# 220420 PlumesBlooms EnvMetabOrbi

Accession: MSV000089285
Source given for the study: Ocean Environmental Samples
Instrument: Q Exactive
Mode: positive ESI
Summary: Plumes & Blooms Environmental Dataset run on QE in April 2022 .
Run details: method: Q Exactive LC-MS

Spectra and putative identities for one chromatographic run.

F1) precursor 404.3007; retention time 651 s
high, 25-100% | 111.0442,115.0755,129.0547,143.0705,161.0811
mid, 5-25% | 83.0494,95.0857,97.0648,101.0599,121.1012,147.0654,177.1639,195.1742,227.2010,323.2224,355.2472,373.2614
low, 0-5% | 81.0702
Ion C21H42NO6+, likely [M+NH4]+ of C21H38O6; structure open.
Peaks:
355.2472 C20H35O5+ (CH7NO lost)
323.2224 C19H31O4+ (C2H11NO2 lost)
227.2010 C14H27O2+
195.1742 C13H23O+
177.1639 C13H21+
161.0811 C7H13O4+
147.0654 C6H11O4+
143.0705 C7H11O3+
129.0547 C6H9O3+
121.1012 C9H13+
115.0755 C6H11O2+
111.0442 C6H7O2+
101.0599 C5H9O2+
97.0648 C6H9O+
95.0857 C7H11+
83.0494 C5H7O+
81.0702 C6H9+

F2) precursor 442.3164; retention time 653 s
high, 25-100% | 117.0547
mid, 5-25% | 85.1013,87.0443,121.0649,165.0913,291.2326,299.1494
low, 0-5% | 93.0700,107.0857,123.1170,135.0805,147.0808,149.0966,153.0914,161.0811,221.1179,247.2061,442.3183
The ion is C24H44NO6+.
Peaks:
442.3183 precursor
299.1494 C15H23O6+
291.2326 C19H31O2+
165.0913 C10H13O2+
121.0649 C8H9O+
117.0547 C5H9O3+
87.0443 C4H7O2+
85.1013 C6H13+

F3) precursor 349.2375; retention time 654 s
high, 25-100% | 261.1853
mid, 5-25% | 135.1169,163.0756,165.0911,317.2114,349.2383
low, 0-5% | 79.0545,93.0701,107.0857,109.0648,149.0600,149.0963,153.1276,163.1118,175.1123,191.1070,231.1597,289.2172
The ion is C21H33O4+.
Peaks:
349.2383 precursor
317.2114 C20H29O3+ (CH4O lost)
261.1853 C17H25O2+ (C4H8O2 lost)
231.1597 C12H23O4+
165.0911 C10H13O2+
163.0756 C10H11O2+
135.1169 C10H15+

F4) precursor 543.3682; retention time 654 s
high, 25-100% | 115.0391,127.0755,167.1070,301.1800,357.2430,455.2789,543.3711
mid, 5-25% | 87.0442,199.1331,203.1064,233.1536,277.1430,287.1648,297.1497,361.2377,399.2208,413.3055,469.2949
Ion formula probably C33H51O6+.
Peaks:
543.3711 precursor
469.2949 C29H41O5+ (C4H10O lost)
455.2789 C28H39O5+ (C5H12O lost)
413.3055 C27H41O3+
361.2377 C22H33O4+
357.2430 C23H33O3+
301.1800 C19H25O3+
297.1497 C19H21O3+
287.1648 C18H23O3+
277.1430 C16H21O4+
233.1536 C15H21O2+
203.1064 C13H15O2+
199.1331 C11H19O3+
167.1070 C10H15O2+
127.0755 C7H11O2+
115.0391 C5H7O3+
87.0442 C4H7O2+

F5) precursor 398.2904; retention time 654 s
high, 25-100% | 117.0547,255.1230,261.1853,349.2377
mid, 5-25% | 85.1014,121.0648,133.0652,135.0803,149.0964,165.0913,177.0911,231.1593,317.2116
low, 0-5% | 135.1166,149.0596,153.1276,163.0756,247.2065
Ion C22H40NO5+, likely [M+NH4]+ of C22H36O5; structure open.
Peaks:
349.2377 C21H33O4+ (CH7NO lost)
317.2116 C20H29O3+ (C2H11NO2 lost)
255.1230 C13H19O5+
231.1593 C12H23O4+
177.0911 C11H13O2+
165.0913 C10H13O2+
163.0756 C10H11O2+
149.0964 C10H13O+
135.1166 C10H15+
135.0803 C9H11O+
133.0652 C9H9O+
121.0648 C8H9O+
117.0547 C5H9O3+
85.1014 C6H13+

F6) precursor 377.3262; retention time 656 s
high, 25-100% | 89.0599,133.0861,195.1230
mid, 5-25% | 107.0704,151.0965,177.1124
Ion C21H45O5+, likely [M+H]+ of C21H44O5; structure open. Likely class: Organooxygen compounds.
Peaks:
195.1230 C8H19O5+
151.0965 C6H15O4+
107.0704 C4H11O3+
Chance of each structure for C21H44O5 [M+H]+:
2-[2-[2-(2-tridecoxyethoxy)ethoxy]ethoxy]ethanol, CCCCCCCCCCCCCOCCOCCOCCOCCO, p=46%
2-[2-[2-[2-(11-methyldodecoxy)ethoxy]ethoxy]ethoxy]ethanol, CC(C)CCCCCCCCCCOCCOCCOCCOCCO, p=3%
other, p=51%

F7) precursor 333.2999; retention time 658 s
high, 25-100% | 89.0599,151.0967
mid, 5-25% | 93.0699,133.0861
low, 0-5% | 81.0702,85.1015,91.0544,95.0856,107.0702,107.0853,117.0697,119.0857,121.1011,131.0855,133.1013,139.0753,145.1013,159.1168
Ion C19H41O4+, likely [M+H]+ of C19H40O4; structure open. Likely class: Organooxygen compounds.
Peaks:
151.0967 C6H15O4+
95.0856 C7H11+
93.0699 C7H9+
Chance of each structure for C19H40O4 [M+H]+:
2-[2-(2-tridecoxyethoxy)ethoxy]ethanol, CCCCCCCCCCCCCOCCOCCOCCO, p=51%
other, p=49%

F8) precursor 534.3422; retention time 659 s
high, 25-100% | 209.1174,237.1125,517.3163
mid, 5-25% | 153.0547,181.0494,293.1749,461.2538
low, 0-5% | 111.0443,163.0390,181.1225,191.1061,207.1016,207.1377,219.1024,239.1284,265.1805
Ion C30H48NO7+, likely [M+NH4]+ of C30H44O7; structure open.
Peaks:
517.3163 C30H45O7+ (NH3 lost)
461.2538 C26H37O7+ (C4H11N lost)
293.1749 C17H25O4+
237.1125 C13H17O4+
219.1024 C13H15O3+
209.1174 C12H17O3+
191.1061 C12H15O2+
181.0494 C9H9O4+
153.0547 C8H9O3+

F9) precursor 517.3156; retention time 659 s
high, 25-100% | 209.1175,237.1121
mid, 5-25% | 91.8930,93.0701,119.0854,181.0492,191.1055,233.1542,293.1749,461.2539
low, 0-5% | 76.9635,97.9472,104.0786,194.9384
The ion is C30H45O7+.
Peaks:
461.2539 C26H37O7+ (C4H8 lost)
293.1749 C17H25O4+
237.1121 C13H17O4+
233.1542 C15H21O2+
209.1175 C12H17O3+
181.0492 C9H9O4+
119.0854 C9H11+
93.0701 C7H9+

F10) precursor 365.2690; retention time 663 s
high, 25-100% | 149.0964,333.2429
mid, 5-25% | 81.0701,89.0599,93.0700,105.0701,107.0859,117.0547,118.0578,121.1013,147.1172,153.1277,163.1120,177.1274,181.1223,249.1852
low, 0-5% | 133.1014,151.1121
The ion is C22H37O4+.
Peaks:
333.2429 C21H33O3+ (CH4O lost)
249.1852 C16H25O2+
181.1223 C11H17O2+
177.1274 C12H17O+
163.1120 C11H15O+
153.1277 C10H17O+
151.1121 C10H15O+
149.0964 C10H13O+
147.1172 C11H15+
133.1014 C10H13+
121.1013 C9H13+
117.0547 C5H9O3+
107.0859 C8H11+
105.0701 C8H9+
93.0700 C7H9+
81.0701 C6H9+

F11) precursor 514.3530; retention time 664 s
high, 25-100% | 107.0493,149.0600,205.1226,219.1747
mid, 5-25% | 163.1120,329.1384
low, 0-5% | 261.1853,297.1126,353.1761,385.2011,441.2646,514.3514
The ion is C31H48NO5+.
Peaks:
514.3514 precursor
329.1384 C19H21O5+
261.1853 C17H25O2+
219.1747 C15H23O+
205.1226 C13H17O2+
163.1120 C11H15O+
149.0600 C9H9O2+
107.0493 C7H7O+

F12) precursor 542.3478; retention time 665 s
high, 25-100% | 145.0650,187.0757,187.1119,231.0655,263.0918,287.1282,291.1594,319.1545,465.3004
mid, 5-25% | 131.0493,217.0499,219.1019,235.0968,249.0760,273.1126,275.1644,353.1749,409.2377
The ion is C32H48NO6+.
Peaks:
465.3004 C30H41O4+ (C2H7NO2 lost)
409.2377 C26H33O4+
353.1749 C22H25O4+
319.1545 C18H23O5+
291.1594 C17H23O4+
287.1282 C17H19O4+
275.1644 C17H23O3+
273.1126 C16H17O4+
263.0918 C14H15O5+
249.0760 C13H13O5+
235.0968 C13H15O4+
231.0655 C13H11O4+
219.1019 C13H15O3+
217.0499 C12H9O4+
187.1119 C13H15O+
187.0757 C12H11O2+
145.0650 C10H9O+
131.0493 C9H7O+

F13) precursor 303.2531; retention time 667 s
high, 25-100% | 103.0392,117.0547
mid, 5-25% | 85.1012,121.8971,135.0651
Ion C17H35O4+, likely [M+H]+ of C17H34O4; structure open.
Peaks:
135.0651 C5H11O4+
117.0547 C5H9O3+
103.0392 C4H7O3+
85.1012 C6H13+

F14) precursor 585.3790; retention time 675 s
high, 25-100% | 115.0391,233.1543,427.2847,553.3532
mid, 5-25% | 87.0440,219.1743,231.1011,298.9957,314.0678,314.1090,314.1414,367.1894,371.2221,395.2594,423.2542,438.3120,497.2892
Ion C35H53O7+, likely [M+H]+ of C35H52O7; structure open.
Peaks:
553.3532 C34H49O6+ (CH4O lost)
497.2892 C30H41O6+ (C5H12O lost)
438.3120 C29H42O3+•
427.2847 C27H39O4+
423.2542 C27H35O4+
395.2594 C26H35O3+
371.2221 C23H31O4+
233.1543 C15H21O2+
231.1011 C14H15O3+
219.1743 C15H23O+
115.0391 C5H7O3+
87.0440 C4H7O2+

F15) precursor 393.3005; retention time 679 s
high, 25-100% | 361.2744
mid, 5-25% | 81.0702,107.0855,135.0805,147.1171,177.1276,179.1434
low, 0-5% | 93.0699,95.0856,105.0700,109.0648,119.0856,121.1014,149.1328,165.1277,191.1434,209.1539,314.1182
The ion is C24H41O4+.
Peaks:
361.2744 C23H37O3+ (CH4O lost)
191.1434 C13H19O+
179.1434 C12H19O+
177.1276 C12H17O+
165.1277 C11H17O+
147.1171 C11H15+
135.0805 C9H11O+
121.1014 C9H13+
119.0856 C9H11+
107.0855 C8H11+
95.0856 C7H11+
93.0699 C7H9+
81.0702 C6H9+

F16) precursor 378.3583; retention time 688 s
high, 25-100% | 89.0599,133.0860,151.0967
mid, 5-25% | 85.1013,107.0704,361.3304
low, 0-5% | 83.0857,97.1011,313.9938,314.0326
Ion C21H48NO4+, likely [M+NH4]+ of C21H44O4; structure open. Likely class: Organooxygen compounds.
Peaks:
151.0967 C6H15O4+
107.0704 C4H11O3+
85.1013 C6H13+
Chance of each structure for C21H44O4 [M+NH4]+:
2-[2-(2-pentadecoxyethoxy)ethoxy]ethanol, CCCCCCCCCCCCCCCOCCOCCOCCO, p=51%
other, p=49%

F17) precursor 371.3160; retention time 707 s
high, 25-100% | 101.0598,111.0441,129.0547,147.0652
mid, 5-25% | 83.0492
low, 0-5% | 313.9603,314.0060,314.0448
Tentative: Di(2-ethylhexyl) adipate (C22H42O4, [M+H]+), CCCCC(CC)COC(=O)CCCCC(=O)OCC(CC)CCCC, or a close isomer. Compound class: Lipids and lipid-like molecules / Fatty Acyls.
Peaks:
147.0652 C6H11O4+
129.0547 C6H9O3+
111.0441 C6H7O2+
101.0598 C5H9O2+
83.0492 C5H7O+

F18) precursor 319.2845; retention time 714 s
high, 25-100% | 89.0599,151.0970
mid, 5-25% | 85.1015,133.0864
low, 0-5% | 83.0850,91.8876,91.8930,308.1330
The ion is C18H39O4+. Likely class: Organooxygen compounds.
Peaks:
151.0970 C6H15O4+
85.1015 C6H13+

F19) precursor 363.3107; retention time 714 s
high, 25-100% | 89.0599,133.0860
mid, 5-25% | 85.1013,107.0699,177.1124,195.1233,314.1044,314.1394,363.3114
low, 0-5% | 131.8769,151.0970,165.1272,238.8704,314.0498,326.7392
The ion is C20H43O5+. Likely class: Organooxygen compounds.
Peaks:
363.3114 precursor
195.1233 C8H19O5+
165.1272 C11H17O+
151.0970 C6H15O4+
107.0699 C4H11O3+
85.1013 C6H13+

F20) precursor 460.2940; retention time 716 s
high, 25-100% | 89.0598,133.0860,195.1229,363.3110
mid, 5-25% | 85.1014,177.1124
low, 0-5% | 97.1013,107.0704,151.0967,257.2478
Ion C20H46NO8S+, likely [M+NH4]+ of C20H42O8S; structure open. Likely class: Organic sulfuric acids and derivatives.
Peaks:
363.3110 C20H43O5+ (H3NO3S lost)
257.2478 C16H33O2+
195.1229 C8H19O5+
177.1124 C8H17O4+
151.0967 C6H15O4+
133.0860 C6H13O3+
89.0598 C4H9O2+
85.1014 C6H13+
Chance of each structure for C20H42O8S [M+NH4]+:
CCCCCCCCCCCCOCCOCCOCCOCCOS(=O)(=O)O, p=30%
other, p=70%

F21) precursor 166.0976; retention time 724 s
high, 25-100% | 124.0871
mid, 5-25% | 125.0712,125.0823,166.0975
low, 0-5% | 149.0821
Ion C8H12N3O+, likely [M+H]+ of C8H11N3O; structure open.
Peaks:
166.0975 precursor
125.0712 C6H9N2O+ (C2H3N lost)
124.0871 C6H10N3+ (C2H2O lost)
Chance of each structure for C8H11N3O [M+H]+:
N-(2,5-dimethylpyrimidin-4-yl)acetamide, CC(=O)Nc1nc(C)ncc1C (in silico), p=8%
N-(2,6-dimethylpyrimidin-4-yl)acetamide, CC(=O)Nc1cc(C)nc(C)n1 (in silico), p=6%
N-(4,6-dimethylpyrimidin-2-yl)acetamide, CC(=O)Nc1nc(C)cc(C)n1, p=6%
other, p=80%

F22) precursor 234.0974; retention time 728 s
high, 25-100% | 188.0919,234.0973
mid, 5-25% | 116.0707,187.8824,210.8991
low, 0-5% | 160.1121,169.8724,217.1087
Ion C9H16NO6+, likely [M+H]+ of C9H15NO6; structure open. Likely class: Carboxylic acids and derivatives.
Peaks:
234.0973 precursor
188.0919 C8H14NO4+ (CH2O2 lost)
116.0707 C5H10NO2+
Chance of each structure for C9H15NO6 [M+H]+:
2-[bis(1-carboxyethyl)amino]propanoic acid, CC(C(=O)O)N(C(C)C(=O)O)C(C)C(=O)O, p=21%
2-[[(1S)-1-carboxyethyl]amino]hexanedioic acid, CC(NC(CCCC(=O)O)C(=O)O)C(=O)O, p=8%
other, p=71%

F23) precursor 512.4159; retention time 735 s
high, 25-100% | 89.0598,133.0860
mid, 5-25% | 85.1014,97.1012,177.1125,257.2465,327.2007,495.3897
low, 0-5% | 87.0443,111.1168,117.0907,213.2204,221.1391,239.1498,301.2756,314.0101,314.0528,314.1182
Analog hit: Polidocanol | CCCCCCCCCCCCOCCOCCOCCOCCOCCOCCOCCOCCOCCO | [M+NH4]+ | delta -88.0524 | -C4H8O2. Formula C26H54O8, [M+NH4]+. Treat the relationship as a lead only.
Peaks:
495.3897 C26H55O8+ (NH3 lost)
327.2007 C14H31O8+
239.1498 C10H23O6+
221.1391 C10H21O5+
177.1125 C8H17O4+
133.0860 C6H13O3+
117.0907 C6H13O2+
111.1168 C8H15+
97.1012 C7H13+
89.0598 C4H9O2+
87.0443 C4H7O2+
85.1014 C6H13+

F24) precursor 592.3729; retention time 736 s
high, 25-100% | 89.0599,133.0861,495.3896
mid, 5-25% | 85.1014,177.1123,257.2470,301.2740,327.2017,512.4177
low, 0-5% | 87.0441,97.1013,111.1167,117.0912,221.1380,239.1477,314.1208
Ion C26H58NO11S+, likely [M+NH4]+ of C26H54O11S; structure open. Likely class: Organic sulfuric acids and derivatives.
Peaks:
495.3896 C26H55O8+ (H3NO3S lost)
327.2017 C14H31O8+
301.2740 C18H37O3+
257.2470 C16H33O2+
177.1123 C8H17O4+
133.0861 C6H13O3+
117.0912 C6H13O2+
89.0599 C4H9O2+
85.1014 C6H13+
Chance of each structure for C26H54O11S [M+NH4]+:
CCCCCCCCCCCCOCCOCCOCCOCCOCCOCCOCCOS(=O)(=O)O, p=52%
other, p=48%

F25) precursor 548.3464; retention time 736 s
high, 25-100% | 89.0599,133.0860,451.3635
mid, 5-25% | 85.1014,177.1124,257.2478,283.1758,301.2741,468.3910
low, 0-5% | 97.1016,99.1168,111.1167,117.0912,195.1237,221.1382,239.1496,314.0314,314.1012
Ion C24H54NO10S+, likely [M+NH4]+ of C24H50O10S; structure open. Likely class: Organic sulfuric acids and derivatives.
Peaks:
451.3635 C24H51O7+ (H3NO3S lost)
301.2741 C18H37O3+
283.1758 C12H27O7+
257.2478 C16H33O2+
177.1124 C8H17O4+
133.0860 C6H13O3+
89.0599 C4H9O2+
85.1014 C6H13+
Chance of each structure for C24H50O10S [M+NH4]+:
CCCCCCCCCCCCOCCOCCOCCOCCOCCOCCOS(=O)(=O)O, p=54%
other, p=46%

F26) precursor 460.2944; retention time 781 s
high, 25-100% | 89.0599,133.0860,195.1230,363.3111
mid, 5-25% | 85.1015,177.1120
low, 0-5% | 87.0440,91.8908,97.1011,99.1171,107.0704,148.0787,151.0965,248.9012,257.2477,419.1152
Ion C20H46NO8S+, likely [M+NH4]+ of C20H42O8S; structure open. Likely class: Organic sulfuric acids and derivatives.
Peaks:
363.3111 C20H43O5+ (H3NO3S lost)
195.1230 C8H19O5+
177.1120 C8H17O4+
133.0860 C6H13O3+
89.0599 C4H9O2+
85.1015 C6H13+
Chance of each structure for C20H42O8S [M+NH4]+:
CCCCCCCCCCCCOCCOCCOCCOCCOS(=O)(=O)O, p=30%
other, p=70%

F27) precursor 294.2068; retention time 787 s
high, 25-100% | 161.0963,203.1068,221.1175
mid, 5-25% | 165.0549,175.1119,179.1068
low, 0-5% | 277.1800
The ion is C17H28NO3+. Likely class: Benzene and substituted derivatives.
Peaks:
221.1175 C13H17O3+ (C4H11N lost)
179.1068 C11H15O2+
175.1119 C12H15O+
165.0549 C9H9O3+
161.0963 C11H13O+
